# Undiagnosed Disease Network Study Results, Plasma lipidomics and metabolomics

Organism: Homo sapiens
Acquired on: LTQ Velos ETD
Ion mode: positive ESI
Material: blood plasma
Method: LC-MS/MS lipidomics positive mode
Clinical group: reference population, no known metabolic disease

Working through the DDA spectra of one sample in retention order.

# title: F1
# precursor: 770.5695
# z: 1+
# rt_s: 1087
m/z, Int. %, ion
184.0730, 100, C5H15NO4P+
645.5300, 14, 
646.5206, 13, C36H73NO6P+ loss of C7H8O2
//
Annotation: Ion formula probably C43H81NO8P+.

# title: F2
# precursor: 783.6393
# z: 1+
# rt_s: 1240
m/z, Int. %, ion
184.0735, 100, C5H15NO4P+
723.5786, 20, C42H80N2O5P+ loss of C3H8O
724.5857, 11, C42H81N2O5P+•
765.7013, 15, 
//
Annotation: sphingomyelin; SM 40:3;O2; C45H87N2O6P; [M+H]+. Sum composition; the individual chains are not resolved.

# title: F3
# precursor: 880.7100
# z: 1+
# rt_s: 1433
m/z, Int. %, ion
184.0739, 100, C5H15NO4P+
185.0404, 16, 
186.1096, 3, 
593.5411, 4, 
820.7551, 5, 
821.7266, 4, 
//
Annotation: ether phosphatidylcholine; PC O-44:4; C52H98NO7P; [M+H]+.

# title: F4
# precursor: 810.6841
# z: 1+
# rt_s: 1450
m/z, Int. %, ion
184.0738, 5, 
198.0895, 3, 
252.2693, 21, C17H34N+
264.2690, 100, C18H34N+
265.2724, 6, 
266.2847, 2, 
282.2798, 10, C18H36NO+
384.3846, 3, 
618.6199, 3, 
630.6202, 12, C42H80NO2+ loss of C6H12O6
631.6245, 2, 
632.6359, 7, C42H82NO2+ loss of C6H10O6
648.6308, 3, 
//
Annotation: HexCer 18:1;O2/24:1, C48H91NO8, [M+H]+; hexosylceramide by its class-specific fragments. Double-bond positions are not determined.

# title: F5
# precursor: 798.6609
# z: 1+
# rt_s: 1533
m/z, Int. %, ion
95.0855, 9, C7H11+
105.0699, 3, 
109.1013, 6, C8H13+
119.0856, 5, C9H11+
121.1013, 3, 
123.1171, 5, C9H15+
135.1171, 2, 
137.1329, 3, 
161.1328, 100, C12H17+
239.2376, 5, C16H31O+
263.2375, 7, C18H31O+
313.2740, 2, 
499.3790, 3, 
501.3951, 29, C32H53O4+
525.3948, 33, C34H53O4+
527.4110, 4, 
575.5044, 88, C37H67O4+
//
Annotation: Ion formula probably C50H88NO6+.

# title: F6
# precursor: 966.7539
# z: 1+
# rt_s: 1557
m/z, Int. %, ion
91.0541, 100, C7H7+
93.0698, 61, C7H9+
95.0854, 71, C7H11+
105.0699, 62, C8H9+
107.0855, 45, C8H11+
109.1012, 42, C8H13+
117.0700, 63, C9H9+
119.0856, 71, C9H11+
121.1013, 51, C9H13+
129.0701, 36, C10H9+
131.0858, 88, C10H11+
133.1014, 63, C10H13+
135.1171, 31, C10H15+
143.0857, 31, C11H11+
145.1015, 57, C11H13+
147.1171, 38, C11H15+
157.1014, 32, C12H13+
159.1171, 47, C12H15+
161.1327, 32, C12H17+
171.1171, 33, C13H15+
173.1327, 34, C13H17+
185.1329, 25, C14H17+
201.1641, 50, C15H21+
291.2322, 35, C19H31O2+
292.2358, 41, 
337.2745, 65, C21H37O3+
621.4891, 42, C41H65O4+
647.5038, 54, C43H67O4+
//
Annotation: C63H100NO6+; most likely C63H96O6 as [M+NH4]+. No structure assigned.

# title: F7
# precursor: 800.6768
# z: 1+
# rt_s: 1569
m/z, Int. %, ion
95.0853, 6, C7H11+
97.1010, 3, 
109.1012, 4, C8H13+
119.0856, 4, C9H11+
121.1012, 3, 
123.1169, 3, 
135.1171, 3, 
161.1326, 83, C12H17+
239.2373, 6, C16H31O+
247.2421, 2, 
265.2528, 9, C18H33O+
313.2740, 2, 
501.3947, 33, C32H53O4+
520.5099, 3, 
527.4103, 41, C34H55O4+
577.5195, 100, C37H69O4+
//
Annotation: Ion formula probably C50H90NO6+.

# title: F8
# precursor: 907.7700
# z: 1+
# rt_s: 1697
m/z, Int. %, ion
95.0855, 2, C7H11+
97.1012, 1, 
109.1012, 1, C8H13+
121.1015, 1, C9H13+
123.1169, 1, 
135.1172, 1, C10H15+
149.1326, 1, 
247.2432, 1, 
263.2376, 1, 
265.2533, 3, C18H33O+
577.5184, 1, 
599.5037, 1, 
601.5208, 6, C39H69O4+
602.5239, 4, 
603.5361, 19, C39H71O4+
604.5396, 11, 
605.5519, 7, C39H73O4+
606.5554, 3, 
623.5031, 10, C39H68NaO4+
624.5061, 5, C39H69NaO4+•
625.5179, 23, 
626.5222, 13, C39H71NaO4+•
627.5336, 6, 
628.5374, 4, 
629.5521, 1, 
651.5338, 1, C41H72NaO4+
652.5363, 1, 
907.7753, 100, C57H104NaO6+ (precursor)
//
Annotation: C57H104NaO6+; most likely C57H104O6 as [M+Na]+. No structure assigned.

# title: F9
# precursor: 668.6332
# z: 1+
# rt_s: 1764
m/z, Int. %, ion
222.0944, 2, 
283.2961, 57, 
311.3048, 68, 
369.3504, 100, C27H45+
386.2235, 5, 
395.3720, 4, 
453.1598, 2, 
459.6617, 3, 
483.2202, 2, 
555.4328, 2, 
569.4173, 3, 
580.4320, 2, 
608.5049, 7, 
610.8308, 3, 
624.3296, 5, 
632.6870, 5, 
633.6666, 3, 
641.1390, 4, 
650.6521, 24, 
651.3997, 9, 
//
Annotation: Lipid: CE 18:1 (C45H78O2, [M+NH4]+).

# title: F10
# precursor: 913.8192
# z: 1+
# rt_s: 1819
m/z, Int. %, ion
95.0855, 2, C7H11+
97.1012, 1, 
109.1013, 1, C8H13+
111.1168, 1, 
123.1172, 1, 
137.1329, 1, 
239.2377, 1, 
267.2687, 2, C18H35O+
523.4736, 1, 
545.4557, 1, 
551.5048, 2, C35H67O4+
573.4873, 2, C35H66NaO4+
579.5360, 3, C37H71O4+
580.5401, 1, 
601.5186, 2, C37H70NaO4+
602.5197, 1, 
607.5672, 24, C39H75O4+
608.5714, 7, 
629.5495, 21, C39H74NaO4+
630.5534, 6, 
635.5986, 5, C41H79O4+
636.6023, 2, 
657.5803, 5, C41H78NaO4+
658.5842, 1, 
663.6299, 1, 
685.6104, 1, 
913.8208, 100, C57H110NaO6+ (precursor)
//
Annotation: C57H110NaO6+; most likely C57H110O6 as [M+Na]+. No structure assigned. Likely class: Glycerolipids.
